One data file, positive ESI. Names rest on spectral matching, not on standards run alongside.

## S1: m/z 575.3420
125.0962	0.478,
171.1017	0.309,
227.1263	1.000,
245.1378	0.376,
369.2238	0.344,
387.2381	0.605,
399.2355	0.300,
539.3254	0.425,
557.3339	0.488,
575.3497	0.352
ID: Ion C29H51O11+, likely [M+H]+ of C29H50O11; structure open. Estimated probability 0.91. tR 5.0 min.
Fragment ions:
m/z 125.0962 C8H13O+
m/z 171.1017 C9H15O3+
m/z 227.1263 C12H19O4+
m/z 245.1378 C12H21O5+
m/z 387.2381 C20H35O7+ (C9H16O4 lost)
m/z 399.2355 C21H35O7+ (C8H16O4 lost)

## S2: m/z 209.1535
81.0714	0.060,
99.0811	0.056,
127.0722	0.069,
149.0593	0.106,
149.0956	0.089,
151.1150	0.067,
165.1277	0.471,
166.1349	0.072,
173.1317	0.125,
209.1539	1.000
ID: Composition C13H21O2+; not identified further. Estimated probability 0.99. tR 3.3 min.
Fragment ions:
m/z 99.0811 C6H11O+ (C7H10O lost)
m/z 149.0956 C10H13O+ (C3H8O lost)
m/z 165.1277 C11H17O+ (C2H4O lost)
m/z 173.1317 C13H17+ (2 H2O lost)
m/z 209.1539 precursor
Chance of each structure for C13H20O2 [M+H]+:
CC1CC=C2C(C)(C)CC(=O)CC2(C)O1 0.20
CC1=CC(=O)CC(C)(C)C1=CCC(C)O 0.04
none of these 0.76

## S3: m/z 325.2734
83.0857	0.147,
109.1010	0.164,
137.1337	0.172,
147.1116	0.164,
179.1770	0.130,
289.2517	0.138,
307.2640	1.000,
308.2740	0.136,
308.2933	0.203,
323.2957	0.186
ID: Composition C20H37O3+; not identified further. Estimated probability 0.98. tR 6.7 min.
Fragment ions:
m/z 83.0857 C6H11+
m/z 109.1010 C8H13+
m/z 289.2517 C20H33O+ (2 H2O lost)
m/z 307.2640 C20H35O2+ (H2O lost)

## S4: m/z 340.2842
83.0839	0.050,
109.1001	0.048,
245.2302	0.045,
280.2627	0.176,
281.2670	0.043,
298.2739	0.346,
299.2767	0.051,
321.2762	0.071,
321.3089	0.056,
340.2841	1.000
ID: Composition C20H38NO3+; not identified further. Estimated probability 0.98. tR 6.6 min.
Fragment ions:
m/z 109.1001 C8H13+
m/z 280.2627 C18H34NO+ (C2H4O2 lost)
m/z 298.2739 C18H36NO2+ (C2H2O lost)
m/z 340.2841 precursor

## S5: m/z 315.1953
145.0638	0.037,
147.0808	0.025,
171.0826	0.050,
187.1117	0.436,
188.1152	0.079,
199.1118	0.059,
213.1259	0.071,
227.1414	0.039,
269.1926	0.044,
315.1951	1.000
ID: Level 2: 1,4a-dimethyl-9-oxo-7-propan-2-yl-3,4,10,10a-tetrahydro-2H-phenanthrene-1-carboxylic acid | C20H26O3 | [M+H]+ | CC(C)c1ccc2c(c1)C(=O)CC1C(C)(C(=O)O)CCCC21C. tR 5.5 min.
Fragment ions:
m/z 145.0638 C10H9O+ (C10H18O2 lost)
m/z 147.0808 C10H11O+ (C10H16O2 lost)
m/z 187.1117 C13H15O+ (C7H12O2 lost)
m/z 199.1118 C14H15O+ (C6H12O2 lost)
m/z 315.1951 precursor

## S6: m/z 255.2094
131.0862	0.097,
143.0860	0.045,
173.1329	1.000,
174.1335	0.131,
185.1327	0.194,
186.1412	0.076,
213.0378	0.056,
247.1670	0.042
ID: Composition C19H27+; not identified further. Possibly formed in the source. Estimated probability 0.92. tR 6.3 min.
Fragment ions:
m/z 131.0862 C10H11+ (C9H16 lost)
m/z 143.0860 C11H11+ (C8H16 lost)
m/z 173.1329 C13H17+ (C6H10 lost)
m/z 185.1327 C14H17+ (C5H10 lost)

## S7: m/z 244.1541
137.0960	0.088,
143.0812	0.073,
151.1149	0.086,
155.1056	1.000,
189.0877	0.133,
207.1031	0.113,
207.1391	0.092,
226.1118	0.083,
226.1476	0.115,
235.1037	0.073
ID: Composition C12H22NO4+; not identified further. Estimated probability 0.98. tR 3.4 min.
Fragment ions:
m/z 137.0960 C9H13O+ (C3H9NO3 lost)
m/z 155.1056 C9H15O2+ (C3H7NO2 lost)

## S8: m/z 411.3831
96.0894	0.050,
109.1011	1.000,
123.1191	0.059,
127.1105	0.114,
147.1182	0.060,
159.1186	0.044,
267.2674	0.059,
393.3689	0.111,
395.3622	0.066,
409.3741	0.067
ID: Composition C26H51O3+; not identified further. Estimated probability 0.95. tR 8.2 min.
Fragment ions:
m/z 109.1011 C8H13+
m/z 127.1105 C8H15O+
m/z 267.2674 C18H35O+ (C8H16O2 lost)
Chance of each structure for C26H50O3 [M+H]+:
octyl (Z,12R)-12-hydroxyoctadec-9-enoate, CCCCCCCCOC(=O)CCCCCCCC=CCC(O)CCCCCC 0.09
4-(oxolan-2-yl)butan-2-yl octadecanoate, CCCCCCCCCCCCCCCCCC(=O)OC(C)CCC1CCCO1 0.06
none of these 0.85

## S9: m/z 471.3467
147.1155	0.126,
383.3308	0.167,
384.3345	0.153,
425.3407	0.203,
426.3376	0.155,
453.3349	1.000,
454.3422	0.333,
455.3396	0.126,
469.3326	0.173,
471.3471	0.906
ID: Composition C30H47O4+; not identified further. Estimated probability 1.00. tR 6.9 min.
Fragment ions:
m/z 383.3308 C27H43O+ (C3H4O3 lost)
m/z 425.3407 C29H45O2+ (CH2O2 lost)
m/z 453.3349 C30H45O3+ (H2O lost)
m/z 454.3422 C30H46O3+•
m/z 471.3471 precursor
Chance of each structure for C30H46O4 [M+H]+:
enoxolone, CC1(C(=O)O)CCC2(C)CCC3(C)C(=CC(=O)C4C5(C)CCC(O)C(C)(C)C5CCC43C)C2C1 0.10
Gypsogenin, CC1(C)CCC2(C(=O)O)CCC3(C)C(=CCC4C5(C)CCC(O)C(C)(C=O)C5CCC43C)C2C1 0.05
none of these 0.85

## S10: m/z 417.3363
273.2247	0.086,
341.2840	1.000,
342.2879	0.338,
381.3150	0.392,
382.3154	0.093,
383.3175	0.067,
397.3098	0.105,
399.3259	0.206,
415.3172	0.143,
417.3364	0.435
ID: Ion C27H45O3+, likely [M+H]+ of C27H44O3; structure open. Estimated probability 0.97. tR 7.4 min.
Fragment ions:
m/z 341.2840 C24H37O+ (C3H8O2 lost)
m/z 381.3150 C27H41O+ (2 H2O lost)
m/z 399.3259 C27H43O2+ (H2O lost)
m/z 417.3364 precursor
Chance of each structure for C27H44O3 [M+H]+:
Calcitriol, C=C1C(=CC=C2CCCC3(C)C2CCC3C(C)CCCC(C)(C)O)CC(O)CC1O 0.32
Secalciferol, C=C1CCC(O)CC1=CC=C1CCCC2(C)C1CCC2C(C)CCC(O)C(C)(C)O 0.28
epoxy-7alpha-hydroxycholesterol, CC(CCC1OC1(C)C)C1CCC2C3C(O)C=C4CC(O)CCC4(C)C3CCC12C 0.12
Tacalcitol, C=C1C(=CC=C2CCCC3(C)C2CCC3C(C)CCC(O)C(C)C)CC(O)CC1O 0.11
none of these 0.17

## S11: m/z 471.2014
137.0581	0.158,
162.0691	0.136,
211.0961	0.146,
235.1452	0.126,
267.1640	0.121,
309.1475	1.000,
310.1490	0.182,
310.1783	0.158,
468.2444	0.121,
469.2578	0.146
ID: Composition C26H31O8+; not identified further. Estimated probability 0.97. tR 3.8 min.
Fragment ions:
m/z 211.0961 C11H15O4+
m/z 309.1475 C20H21O3+ (C6H10O5 lost)
m/z 310.1783 C17H26O5+•

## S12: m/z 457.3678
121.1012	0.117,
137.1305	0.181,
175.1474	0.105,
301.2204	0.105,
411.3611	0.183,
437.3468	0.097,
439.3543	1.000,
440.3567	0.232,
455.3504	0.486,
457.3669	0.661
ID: Composition C30H49O3+; not identified further. Estimated probability 1.00. tR 7.9 min.
Fragment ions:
m/z 121.1012 C9H13+
m/z 175.1474 C13H19+
m/z 411.3611 C29H47O+ (CH2O2 lost)
m/z 439.3543 C30H47O2+ (H2O lost)
m/z 457.3669 precursor
Chance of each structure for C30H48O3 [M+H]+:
Bryonolic acid, CC1(C(=O)O)CCC2(C)CCC3(C)C4=C(CCC3(C)C2C1)C1(C)CCC(O)C(C)(C)C1CC4 0.07
Oleanolic acid, CC1(C)CCC2(C(=O)O)CCC3(C)C(=CCC4C5(C)CCC(O)C(C)(C)C5CCC43C)C2C1 0.05
Betulinic Acid, C=C(C)C1CCC2(C(=O)O)CCC3(C)C(CCC4C5(C)CCC(O)C(C)(C)C5CCC43C)C12 0.04
Polpunonic acid, CC1C(=O)CCC2C1(C)CCC1C2(C)CCC2(C)C3CC(C)(C(=O)O)CCC3(C)CCC12C 0.04
none of these 0.80

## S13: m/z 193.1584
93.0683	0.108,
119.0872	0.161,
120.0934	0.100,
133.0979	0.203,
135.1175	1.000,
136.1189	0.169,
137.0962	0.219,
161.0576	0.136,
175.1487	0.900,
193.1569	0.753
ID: Composition C13H21O+; not identified further. Estimated probability 0.98. tR 3.7 min.
Fragment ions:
m/z 120.0934 C9H12+•
m/z 135.1175 C10H15+ (C3H6O lost)
m/z 137.0962 C9H13O+ (C4H8 lost)
m/z 175.1487 C13H19+ (H2O lost)
m/z 193.1569 precursor
Chance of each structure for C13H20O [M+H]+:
Ionone, CC(=O)C=CC1C(C)=CCCC1(C)C 0.44
1-(3-methyl-6-prop-1-en-2-ylcyclohex-2-en-1-yl)propan-2-one, C=C(C)C1CCC(C)=CC1CC(C)=O 0.05
none of these 0.51

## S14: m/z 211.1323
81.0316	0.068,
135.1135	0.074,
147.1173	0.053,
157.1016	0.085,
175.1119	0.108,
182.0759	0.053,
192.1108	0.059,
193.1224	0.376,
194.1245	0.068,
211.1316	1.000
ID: Composition C12H19O3+; not identified further. Estimated probability 0.98. tR 4.3 min.
Fragment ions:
m/z 147.1173 C11H15+ (CH2O2 + H2O lost)
m/z 157.1016 C12H13+ (3 H2O lost)
m/z 175.1119 C12H15O+ (2 H2O lost)
m/z 193.1224 C12H17O2+ (H2O lost)
m/z 211.1316 precursor

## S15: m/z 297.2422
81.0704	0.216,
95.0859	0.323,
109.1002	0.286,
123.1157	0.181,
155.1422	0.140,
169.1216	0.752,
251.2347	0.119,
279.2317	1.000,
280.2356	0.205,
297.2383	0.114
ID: Composition C18H33O3+; not identified further. Estimated probability 1.00. tR 6.2 min.
Fragment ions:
m/z 81.0704 C6H9+
m/z 95.0859 C7H11+
m/z 109.1002 C8H13+ (C10H20O3 lost)
m/z 123.1157 C9H15+ (C9H18O3 lost)
m/z 155.1422 C10H19O+ (C8H14O2 lost)
m/z 169.1216 C10H17O2+ (C8H16O lost)
m/z 279.2317 C18H31O2+ (H2O lost)

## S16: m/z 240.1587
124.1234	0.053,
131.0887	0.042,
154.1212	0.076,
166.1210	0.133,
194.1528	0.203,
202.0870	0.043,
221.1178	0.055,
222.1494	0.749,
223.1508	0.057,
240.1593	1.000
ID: Composition C13H22NO3+; not identified further. Estimated probability 0.93. tR 4.1 min.
Fragment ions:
m/z 194.1528 C12H20NO+ (CH2O2 lost)
m/z 222.1494 C13H20NO2+ (H2O lost)
m/z 240.1593 precursor

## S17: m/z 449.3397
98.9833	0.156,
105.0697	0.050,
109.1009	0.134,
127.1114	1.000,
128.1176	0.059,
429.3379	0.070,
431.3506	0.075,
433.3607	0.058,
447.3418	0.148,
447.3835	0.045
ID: Ion C24H50O5P+, likely [M+H]+ of C24H49O5P; structure open. Another ion of the same compound would help confirm this. Estimated probability 0.92. tR 7.6 min.
Fragment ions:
m/z 98.9833 H4O4P+
m/z 105.0697 C8H9+
m/z 109.1009 C8H13+
m/z 127.1114 C8H15O+

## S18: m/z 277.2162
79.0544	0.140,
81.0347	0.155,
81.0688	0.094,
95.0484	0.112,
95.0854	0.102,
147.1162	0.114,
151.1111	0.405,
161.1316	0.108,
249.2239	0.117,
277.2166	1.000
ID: Composition C18H29O2+; not identified further. Estimated probability 1.00. tR 6.0 min.
Fragment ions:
m/z 79.0544 C6H7+ (C12H22O2 lost)
m/z 81.0688 C6H9+ (C12H20O2 lost)
m/z 95.0484 C6H7O+ (C12H22O lost)
m/z 95.0854 C7H11+ (C11H18O2 lost)
m/z 147.1162 C11H15+ (C7H14O2 lost)
m/z 151.1111 C10H15O+ (C8H14O lost)
m/z 161.1316 C12H17+ (C6H12O2 lost)
m/z 277.2166 precursor

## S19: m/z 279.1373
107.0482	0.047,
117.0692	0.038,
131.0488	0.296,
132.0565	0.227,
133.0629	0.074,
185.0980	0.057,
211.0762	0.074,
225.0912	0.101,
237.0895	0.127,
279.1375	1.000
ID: Composition C19H19O2+; not identified further. Estimated probability 0.99. tR 4.5 min.
Fragment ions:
m/z 107.0482 C7H7O+ (C12H12O lost)
m/z 117.0692 C9H9+ (C10H10O2 lost)
m/z 131.0488 C9H7O+ (C10H12O lost)
m/z 132.0565 C9H8O+•
m/z 225.0912 C15H13O2+ (C4H6 lost)
m/z 237.0895 C16H13O2+ (C3H6 lost)
m/z 279.1375 precursor
Chance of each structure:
Oc1ccc2cc1Oc1ccc(cc1)CCC=CC=CC2 as [M+H]+ 0.17
Oc1ccc2cc1Oc1ccc(cc1)CCC=CC(O)CC2 as [M+H-H2O]+ 0.03
none of these 0.80
